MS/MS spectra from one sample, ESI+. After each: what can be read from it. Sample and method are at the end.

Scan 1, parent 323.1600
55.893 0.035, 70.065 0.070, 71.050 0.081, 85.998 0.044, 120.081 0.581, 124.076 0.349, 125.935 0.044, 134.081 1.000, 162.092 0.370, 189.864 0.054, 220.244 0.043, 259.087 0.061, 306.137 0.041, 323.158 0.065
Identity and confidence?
Tentative composition C16H23N2O5+. Likely class: Carboxylic acids and derivatives. Eluted at 2.5 min.
Peak assignments: 323.158 C16H23N2O5+ (precursor); 162.092 C10H12NO+; 134.081 C5H12NO3+; 124.076 C7H10NO+; 120.081 C8H10N+; 71.050 C4H7O+; 70.065 C4H8N+

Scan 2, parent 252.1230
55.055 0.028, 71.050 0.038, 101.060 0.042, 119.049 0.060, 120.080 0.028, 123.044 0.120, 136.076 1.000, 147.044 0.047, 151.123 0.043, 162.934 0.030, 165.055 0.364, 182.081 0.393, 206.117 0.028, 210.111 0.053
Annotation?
[M+H]+ of Tyr-C4:0 (C13H17NO4); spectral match. CCCC(=O)NC(Cc1ccc(O)cc1)C(=O)O. Eluted at 2.6 min.
Peak assignments: 206.117 C12H16NO2+; 182.081 C9H12NO3+ (*NC(Cc1ccc(O)cc1)C(=O)O); 165.055 C9H9O3+ (*C(Cc1ccc(O)cc1)C(=O)O); 147.044 C9H7O2+; 136.076 C8H10NO+ tyrosine immonium; 123.044 C7H7O2+; 119.049 C8H7O+; 71.050 C4H7O+ (*C(=O)CCC)

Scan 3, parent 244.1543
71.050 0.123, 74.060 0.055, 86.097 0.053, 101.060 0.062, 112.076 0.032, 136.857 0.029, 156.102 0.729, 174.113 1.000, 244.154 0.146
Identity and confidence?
The ion is C12H22NO4+. Eluted at 2.7 min.
Peak assignments: 244.154 C12H22NO4+ (precursor); 174.113 C8H16NO3+; 156.102 C8H14NO2+; 101.060 C5H9O2+; 86.097 C5H12N+; 74.060 C3H8NO+; 71.050 C4H7O+

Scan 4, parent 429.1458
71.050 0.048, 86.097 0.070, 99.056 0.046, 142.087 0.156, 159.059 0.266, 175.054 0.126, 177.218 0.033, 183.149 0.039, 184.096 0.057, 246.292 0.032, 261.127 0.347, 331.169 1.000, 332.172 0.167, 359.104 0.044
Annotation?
C15H30N2O8PS+; most likely C15H29N2O8PS as [M+H]+. No structure assigned. Likely class: Carboxylic acids and derivatives. Eluted at 2.9 min.
Peak assignments: 359.104 C11H24N2O7PS+; 331.169 C15H27N2O4S+; 261.127 C11H21N2O3S+; 184.096 C9H14NO3+; 159.059 C6H11N2OS+; 142.087 C7H12NO2+; 99.056 C4H7N2O+; 86.097 C5H12N+; 71.050 C4H7O+
Chance of each structure for C15H29N2O8PS [M+H]+: butanoyl-4'-phosphopantetheine, CCCC(=O)SCCNC(=O)CCNC(=O)C(O)C(C)(C)COP(=O)(O)O: 0.48; other: 0.52

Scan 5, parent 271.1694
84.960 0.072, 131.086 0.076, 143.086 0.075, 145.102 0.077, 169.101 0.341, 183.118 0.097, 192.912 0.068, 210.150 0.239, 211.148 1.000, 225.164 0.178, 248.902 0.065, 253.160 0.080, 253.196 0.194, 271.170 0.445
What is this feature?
The ion is C18H23O2+. Eluted at 2.9 min.
Peak assignments: 271.170 C18H23O2+ (precursor); 225.164 C17H21+; 211.148 C16H19+; 183.118 C14H15+; 169.101 C13H13+; 145.102 C11H13+; 143.086 C11H11+; 131.086 C10H11+
Chance of each structure for C18H22O2 [M+H]+: Tanzawaic acid A, Cc1ccc2c(c1C=CC=CC(=O)O)C(C)CC(C)C2: 0.21; other: 0.79

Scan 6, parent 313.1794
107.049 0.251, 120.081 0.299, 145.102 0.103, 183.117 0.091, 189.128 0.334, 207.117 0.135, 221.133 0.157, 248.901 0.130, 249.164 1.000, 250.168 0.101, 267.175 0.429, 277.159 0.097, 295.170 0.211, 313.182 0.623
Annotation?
Unknown. Eluted at 2.9 min.

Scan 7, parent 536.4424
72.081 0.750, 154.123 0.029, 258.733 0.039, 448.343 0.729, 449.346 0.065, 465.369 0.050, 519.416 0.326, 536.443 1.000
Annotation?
The ion is C31H58N3O4+. Likely class: Steroids and steroid derivatives. Eluted at 3.2 min.
Peak assignments: 536.443 C31H58N3O4+ (precursor); 519.416 C31H55N2O4+; 465.369 C27H49N2O4+; 448.343 C27H46NO4+; 72.081 C4H10N+

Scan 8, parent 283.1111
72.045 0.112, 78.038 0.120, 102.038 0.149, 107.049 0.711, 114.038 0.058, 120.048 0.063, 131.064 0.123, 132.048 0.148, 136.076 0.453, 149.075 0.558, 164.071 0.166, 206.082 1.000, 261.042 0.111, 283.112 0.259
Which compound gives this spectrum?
C13H19N2O3S+; most likely C13H18N2O3S as [M+H]+. No structure assigned. Eluted at 3.2 min.
Peak assignments: 283.112 C13H19N2O3S+ (precursor); 206.082 C11H12NO3+; 164.071 C9H10NO2+; 149.075 C5H13N2OS+; 136.076 C8H10NO+; 132.048 C5H10NOS+; 131.064 C5H11N2S+; 120.048 C4H10NOS+; 114.038 C5H8NS+; 107.049 C7H7O+; 102.038 C4H8NS+; 78.038 C2H8NS+; 72.045 C3H6NO+
Chance of each structure for C13H18N2O3S [M+H]+: O=C(CCN=C(O)Cc1ccc(O)cc1)NCCS (in silico): 0.12; other: 0.88

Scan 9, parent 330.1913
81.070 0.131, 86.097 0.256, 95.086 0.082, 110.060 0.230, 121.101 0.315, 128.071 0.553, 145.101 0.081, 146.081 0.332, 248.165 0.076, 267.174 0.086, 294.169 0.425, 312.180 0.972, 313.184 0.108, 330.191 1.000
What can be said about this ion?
Tentative composition C16H28NO6+. This ion alone may not settle the call. Eluted at 3.2 min.
Peak assignments: 330.191 C16H28NO6+ (precursor); 312.180 C16H26NO5+; 294.169 C16H24NO4+; 248.165 C15H22NO2+; 146.081 C6H12NO3+; 145.101 C11H13+; 128.071 C6H10NO2+; 121.101 C9H13+; 110.060 C6H8NO+; 95.086 C7H11+; 86.097 C5H12N+; 81.070 C6H9+

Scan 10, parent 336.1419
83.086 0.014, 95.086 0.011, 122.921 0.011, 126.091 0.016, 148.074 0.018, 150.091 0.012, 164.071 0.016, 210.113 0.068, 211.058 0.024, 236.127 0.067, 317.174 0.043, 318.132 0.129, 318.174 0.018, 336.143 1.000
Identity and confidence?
C15H23NNaO6+; most likely C15H23NO6 as [M+Na]+. No structure assigned. Eluted at 3.3 min.
Peak assignments: 336.143 C15H23NNaO6+ (precursor); 318.132 C15H21NNaO5+; 211.058 C8H12NaO5+; 210.113 C11H16NO3+; 164.071 C9H10NO2+; 150.091 C9H12NO+; 148.074 C7H11NNaO+; 126.091 C7H12NO+; 95.086 C7H11+; 83.086 C6H11+

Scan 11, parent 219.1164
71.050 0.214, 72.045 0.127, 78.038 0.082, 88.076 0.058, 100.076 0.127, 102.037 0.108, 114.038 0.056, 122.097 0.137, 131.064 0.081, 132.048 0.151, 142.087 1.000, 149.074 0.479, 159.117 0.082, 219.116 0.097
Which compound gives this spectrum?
C9H19N2O2S+; most likely C9H18N2O2S as [M+H]+. No structure assigned. Likely class: Carboxylic acids and derivatives. Eluted at 3.4 min.
Peak assignments: 219.116 C9H19N2O2S+ (precursor); 149.074 C5H13N2OS+; 142.087 C7H12NO2+; 132.048 C5H10NOS+; 131.064 C5H11N2S+; 122.097 C8H12N+; 114.038 C5H8NS+; 102.037 C4H8NS+; 100.076 C5H10NO+; 88.076 C4H10NO+; 78.038 C2H8NS+; 72.045 C3H6NO+; 71.050 C4H7O+
Chance of each structure for C9H18N2O2S [M+H]+: CC(C)C(=O)NCCC(=O)NCCS (in silico): 0.16; N-[3-oxo-3-(2-sulfanylethylamino)propyl]butanamide, CCCC(=O)NCCC(=O)NCCS: 0.08; other: 0.76

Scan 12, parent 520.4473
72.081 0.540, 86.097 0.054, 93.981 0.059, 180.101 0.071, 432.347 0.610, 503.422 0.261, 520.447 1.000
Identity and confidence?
C31H58N3O3+; most likely C31H57N3O3 as [M+H]+. No structure assigned. Likely class: Steroids and steroid derivatives. Eluted at 3.6 min.
Peak assignments: 520.447 C31H58N3O3+ (precursor); 503.422 C31H55N2O3+; 432.347 C27H46NO3+; 86.097 C5H12N+; 72.081 C4H10N+
Chance of each structure for C31H57N3O3 [M+H]+: CC(CCC(=O)NCCCNCCCCN)C1CCC2C3CC(O)C4CC(O)CCC4(C)C3CCC12C (in silico): 0.13; CC(CCC(=O)NCCCCNCCCN)C1CCC2C3CCC4CC(O)CCC4(C)C3CC(O)C12C (in silico): 0.06; CC(CCC(=O)NCCCNCCCCN)C1CCC2C3C(O)CC4CC(O)CCC4(C)C3CCC12C (in silico): 0.03; other: 0.78

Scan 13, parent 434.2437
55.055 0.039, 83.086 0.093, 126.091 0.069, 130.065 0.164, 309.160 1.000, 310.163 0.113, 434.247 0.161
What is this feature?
Level 4: C26H31N3O3 | [M+H]+. Eluted at 3.8 min.
Peak assignments: 434.247 C26H32N3O3+ (precursor); 309.160 C19H21N2O2+; 130.065 C9H8N+; 126.091 C7H12NO+; 83.086 C6H11+

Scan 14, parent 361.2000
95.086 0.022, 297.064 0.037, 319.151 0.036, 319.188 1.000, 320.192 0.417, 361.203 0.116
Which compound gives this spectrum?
No confident match or formula. Eluted at 3.8 min.

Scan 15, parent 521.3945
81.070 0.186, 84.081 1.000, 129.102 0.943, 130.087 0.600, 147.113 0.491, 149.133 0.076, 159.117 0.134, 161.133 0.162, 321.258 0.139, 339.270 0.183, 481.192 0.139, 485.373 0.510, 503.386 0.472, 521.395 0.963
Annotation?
C30H53N2O5+; most likely C30H52N2O5 as [M+H]+. No structure assigned. Likely class: Steroids and steroid derivatives. Eluted at 4.0 min.
Peak assignments: 521.395 C30H53N2O5+ (precursor); 503.386 C30H51N2O4+; 485.373 C30H49N2O3+; 161.133 C12H17+; 159.117 C12H15+; 149.133 C11H17+; 147.113 C6H15N2O2+; 130.087 C6H12NO2+; 129.102 C6H13N2O+; 84.081 C5H10N+; 81.070 C6H9+

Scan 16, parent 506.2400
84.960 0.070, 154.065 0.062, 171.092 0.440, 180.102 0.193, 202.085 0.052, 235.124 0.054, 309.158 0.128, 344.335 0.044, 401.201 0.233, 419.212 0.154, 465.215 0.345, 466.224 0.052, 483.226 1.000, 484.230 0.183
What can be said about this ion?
No annotation. Eluted at 4.0 min.

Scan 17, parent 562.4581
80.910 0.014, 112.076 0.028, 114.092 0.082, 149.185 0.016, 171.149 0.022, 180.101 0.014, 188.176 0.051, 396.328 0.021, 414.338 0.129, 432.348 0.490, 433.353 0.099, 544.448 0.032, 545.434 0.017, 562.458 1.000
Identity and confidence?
[M+H]+ of C33H59N3O4: N-acetyl-spermidine-CDCA, CC(=O)NCCCCNCCCNC(=O)CCC(C)C1CCC2C3C(O)CC4CC(O)CCC4(C)C3CCC12C, or an isomer much like it. Likely class: Steroids and steroid derivatives. Eluted at 4.0 min.
Peak assignments: 562.458 C33H60N3O4+ (precursor); 544.448 C33H58N3O3+; 432.348 C27H46NO3+; 414.338 C27H44NO2+; 188.176 C9H22N3O+; 171.149 C9H19N2O+; 114.092 C6H12NO+; 112.076 C6H10NO+
Chance of each structure for C33H59N3O4 [M+H]+: CC(=O)NCCCCNCCCNC(=O)CCC(C)C1CCC2C3CCC4CC(O)CCC4(C)C3CC(O)C12C: 0.18; CC(=O)NCCCCNCCCNC(=O)CCC(C)C1CCC2C3CC(O)C4CC(O)CCC4(C)C3CCC12C: 0.15; N-acetyl-spermidine-CDCA, CC(=O)NCCCCNCCCNC(=O)CCC(C)C1CCC2C3C(O)CC4CC(O)CCC4(C)C3CCC12C: 0.11; other: 0.56

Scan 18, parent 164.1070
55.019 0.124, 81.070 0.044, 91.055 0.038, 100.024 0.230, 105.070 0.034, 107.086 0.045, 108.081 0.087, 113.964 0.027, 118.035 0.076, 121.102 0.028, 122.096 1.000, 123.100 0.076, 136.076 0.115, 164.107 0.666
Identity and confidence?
The ion is C10H14NO+. Eluted at 4.1 min.
Peak assignments: 164.107 C10H14NO+ (precursor); 136.076 C8H10NO+; 122.096 C8H12N+; 108.081 C7H10N+; 107.086 C8H11+; 81.070 C6H9+; 55.019 C3H3O+

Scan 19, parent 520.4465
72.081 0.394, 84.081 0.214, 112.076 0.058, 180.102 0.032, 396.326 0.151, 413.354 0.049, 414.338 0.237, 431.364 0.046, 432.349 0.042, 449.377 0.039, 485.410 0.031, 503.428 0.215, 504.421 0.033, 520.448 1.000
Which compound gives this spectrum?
C31H58N3O3+; most likely C31H57N3O3 as [M+H]+. No structure assigned. Likely class: Steroids and steroid derivatives. Eluted at 4.1 min.
Peak assignments: 520.448 C31H58N3O3+ (precursor); 485.410 C31H53N2O2+; 432.349 C27H46NO3+; 431.364 C27H47N2O2+; 180.102 C10H14NO2+; 112.076 C6H10NO+; 84.081 C5H10N+; 72.081 C4H10N+
Chance of each structure for C31H57N3O3 [M+H]+: CC(CCC(=O)NCCCNCCCCN)C1CCC2C3CC(O)C4CC(O)CCC4(C)C3CCC12C (in silico): 0.07; CC(CCC(=O)NCCCCNCCCN)C1CCC2C3CCC4CC(O)CCC4(C)C3CC(O)C12C (in silico): 0.05; other: 0.88

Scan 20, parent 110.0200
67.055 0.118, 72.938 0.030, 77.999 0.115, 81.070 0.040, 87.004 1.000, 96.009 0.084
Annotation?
Not annotated. Eluted at 4.2 min.

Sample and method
Organism or sample type: Rattus norvegicus
Acquired on: Q Exactive
Preparation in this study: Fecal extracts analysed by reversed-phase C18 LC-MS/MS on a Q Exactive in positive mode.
Material: feces
Setting: chronic disruption of rhythms
Treatment: control diet
Study: ONR Primary - Rat - fecal
